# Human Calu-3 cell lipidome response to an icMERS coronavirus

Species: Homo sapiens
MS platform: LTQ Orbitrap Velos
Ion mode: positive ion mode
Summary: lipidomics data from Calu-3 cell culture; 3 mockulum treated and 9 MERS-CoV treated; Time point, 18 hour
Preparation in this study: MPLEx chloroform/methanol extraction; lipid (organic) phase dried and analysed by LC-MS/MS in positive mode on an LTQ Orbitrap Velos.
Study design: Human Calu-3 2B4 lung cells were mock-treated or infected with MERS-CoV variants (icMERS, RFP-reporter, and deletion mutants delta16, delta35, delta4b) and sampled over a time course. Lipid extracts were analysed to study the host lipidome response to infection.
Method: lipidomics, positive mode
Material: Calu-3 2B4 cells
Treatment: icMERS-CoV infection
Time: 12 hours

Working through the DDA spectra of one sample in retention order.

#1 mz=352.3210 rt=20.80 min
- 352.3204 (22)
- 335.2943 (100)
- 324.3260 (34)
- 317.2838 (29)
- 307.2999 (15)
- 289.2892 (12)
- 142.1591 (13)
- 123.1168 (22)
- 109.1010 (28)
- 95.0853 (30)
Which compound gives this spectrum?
Composition C22H42NO2+; not identified further.

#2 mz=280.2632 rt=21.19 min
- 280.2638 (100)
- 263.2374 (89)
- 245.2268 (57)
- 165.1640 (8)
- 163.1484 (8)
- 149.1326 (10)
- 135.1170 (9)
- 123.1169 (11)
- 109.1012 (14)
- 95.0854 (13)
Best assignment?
Composition C18H34NO+; not identified further.

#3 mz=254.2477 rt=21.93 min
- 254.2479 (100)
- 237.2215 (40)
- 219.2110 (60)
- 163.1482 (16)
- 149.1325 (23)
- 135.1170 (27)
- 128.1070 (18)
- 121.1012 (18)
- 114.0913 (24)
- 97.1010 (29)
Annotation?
C16H32NO+; most likely C16H31NO as [M+H]+. No structure assigned. Class: Fatty Acyls.

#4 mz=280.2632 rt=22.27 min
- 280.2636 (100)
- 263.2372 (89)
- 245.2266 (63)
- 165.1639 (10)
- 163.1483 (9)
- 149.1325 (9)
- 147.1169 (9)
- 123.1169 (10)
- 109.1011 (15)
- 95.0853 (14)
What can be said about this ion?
Composition C18H34NO+; not identified further.

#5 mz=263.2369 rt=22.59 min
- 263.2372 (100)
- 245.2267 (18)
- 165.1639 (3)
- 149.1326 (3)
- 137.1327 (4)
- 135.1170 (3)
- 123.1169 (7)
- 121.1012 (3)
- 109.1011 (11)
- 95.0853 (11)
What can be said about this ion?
Composition C18H31O+; not identified further. Class: Fatty Acyls.

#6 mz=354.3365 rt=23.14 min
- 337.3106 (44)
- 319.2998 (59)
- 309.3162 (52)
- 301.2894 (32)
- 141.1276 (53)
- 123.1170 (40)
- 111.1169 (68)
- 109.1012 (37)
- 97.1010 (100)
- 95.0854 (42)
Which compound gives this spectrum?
Composition C22H44NO2+; not identified further.

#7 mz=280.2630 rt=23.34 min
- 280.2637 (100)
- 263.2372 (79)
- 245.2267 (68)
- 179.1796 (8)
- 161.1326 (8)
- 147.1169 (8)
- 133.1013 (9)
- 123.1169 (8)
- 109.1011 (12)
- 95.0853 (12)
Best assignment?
Composition C18H34NO+; not identified further. Class: Fatty Acyls.

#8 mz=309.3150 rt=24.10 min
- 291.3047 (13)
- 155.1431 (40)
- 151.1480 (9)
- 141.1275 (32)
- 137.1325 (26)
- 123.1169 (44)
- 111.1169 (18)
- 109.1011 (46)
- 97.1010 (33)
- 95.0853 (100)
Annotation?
Assigned ions: 155.1431 C10H19O+, 123.1169 C9H15+, 109.1011 C8H13+, 95.0853 C7H11+. Composition C21H41O+; not identified further.

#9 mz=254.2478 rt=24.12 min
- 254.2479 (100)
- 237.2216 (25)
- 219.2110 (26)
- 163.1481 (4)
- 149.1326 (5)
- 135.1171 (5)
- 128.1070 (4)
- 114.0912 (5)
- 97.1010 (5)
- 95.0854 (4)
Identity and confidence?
C16H32NO+; most likely C16H31NO as [M+H]+. No structure assigned. Class: Fatty Acyls.

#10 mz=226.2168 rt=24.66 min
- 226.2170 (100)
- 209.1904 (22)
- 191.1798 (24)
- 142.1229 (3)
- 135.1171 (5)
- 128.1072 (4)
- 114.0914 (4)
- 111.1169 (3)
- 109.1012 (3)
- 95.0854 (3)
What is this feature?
Composition C14H28NO+; not identified further. Class: Fatty Acyls.

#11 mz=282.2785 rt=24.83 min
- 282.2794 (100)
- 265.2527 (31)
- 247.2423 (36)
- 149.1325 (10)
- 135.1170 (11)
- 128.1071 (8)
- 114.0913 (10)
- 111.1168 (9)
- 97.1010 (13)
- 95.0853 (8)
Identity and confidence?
FA 18:1 amide, C18H35NO, [M+H]+ (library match). (fatty acid amide)

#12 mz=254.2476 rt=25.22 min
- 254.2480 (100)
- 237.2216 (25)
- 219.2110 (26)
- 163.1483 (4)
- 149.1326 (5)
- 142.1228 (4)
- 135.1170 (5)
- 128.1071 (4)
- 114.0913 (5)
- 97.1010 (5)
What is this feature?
Fragments: 237.2216 C16H29O+, 219.2110 C16H27+, 135.1170 C10H15+. C16H32NO+; most likely C16H31NO as [M+H]+. No structure assigned. Class: Fatty Acyls.

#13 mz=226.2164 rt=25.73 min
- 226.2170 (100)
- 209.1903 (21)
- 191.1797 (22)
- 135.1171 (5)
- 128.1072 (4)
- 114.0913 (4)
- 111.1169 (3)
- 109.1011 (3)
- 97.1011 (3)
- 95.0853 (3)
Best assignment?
Composition C14H28NO+; not identified further. Class: Fatty Acyls.

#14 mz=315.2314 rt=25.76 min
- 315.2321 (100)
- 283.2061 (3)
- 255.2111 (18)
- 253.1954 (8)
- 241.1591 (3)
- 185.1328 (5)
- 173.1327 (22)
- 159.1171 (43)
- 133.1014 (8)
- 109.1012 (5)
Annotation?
C21H31O2+; most likely C21H30O2 as [M+H]+. No structure assigned. Class: Prenol lipids.
Possible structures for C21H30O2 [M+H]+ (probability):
Methyl dehydroabietate, COC(=O)C1(C)CCCC2(C)c3ccc(C(C)C)cc3CCC12 (0.49)
Cc1c(C(C)C)ccc2c1CCC1C(C)(C(=O)O)CCCC21C (0.06)
something else (0.45)

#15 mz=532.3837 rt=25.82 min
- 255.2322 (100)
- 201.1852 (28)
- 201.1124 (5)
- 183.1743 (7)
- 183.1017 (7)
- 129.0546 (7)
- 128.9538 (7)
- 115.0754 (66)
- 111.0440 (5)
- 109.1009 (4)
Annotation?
C28H54NO8+; most likely C28H50O8 as [M+NH4]+. No structure assigned.

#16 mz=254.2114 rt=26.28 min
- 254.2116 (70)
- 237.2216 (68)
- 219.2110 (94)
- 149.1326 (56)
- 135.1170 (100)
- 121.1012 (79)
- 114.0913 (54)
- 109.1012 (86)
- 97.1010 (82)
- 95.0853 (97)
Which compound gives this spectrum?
Composition C15H28NO2+; not identified further.

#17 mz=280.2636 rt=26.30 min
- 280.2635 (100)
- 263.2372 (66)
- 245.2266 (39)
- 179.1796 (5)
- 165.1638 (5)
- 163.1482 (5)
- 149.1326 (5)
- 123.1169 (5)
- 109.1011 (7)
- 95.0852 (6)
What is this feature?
Fragment formulas: 263.2372 C18H31O+, 245.2266 C18H29+, 109.1011 C8H13+. Composition C18H34NO+; not identified further. Class: Fatty Acyls.

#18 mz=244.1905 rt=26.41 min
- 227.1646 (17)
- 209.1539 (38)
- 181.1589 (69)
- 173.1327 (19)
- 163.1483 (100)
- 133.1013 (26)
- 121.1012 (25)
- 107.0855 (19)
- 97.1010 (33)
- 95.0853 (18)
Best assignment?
Composition C13H26NO3+; not identified further.

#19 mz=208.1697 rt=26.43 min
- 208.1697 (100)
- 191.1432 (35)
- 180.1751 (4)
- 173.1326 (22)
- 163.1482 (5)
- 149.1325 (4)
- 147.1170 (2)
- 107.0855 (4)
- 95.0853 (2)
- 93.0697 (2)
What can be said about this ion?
Composition C13H22NO+; not identified further.

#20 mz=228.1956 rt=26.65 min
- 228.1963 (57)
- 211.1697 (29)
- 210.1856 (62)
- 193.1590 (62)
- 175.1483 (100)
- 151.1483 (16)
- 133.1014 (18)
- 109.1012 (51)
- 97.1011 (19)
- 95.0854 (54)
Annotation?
Composition C13H26NO2+; not identified further. Class: Fatty Acyls.
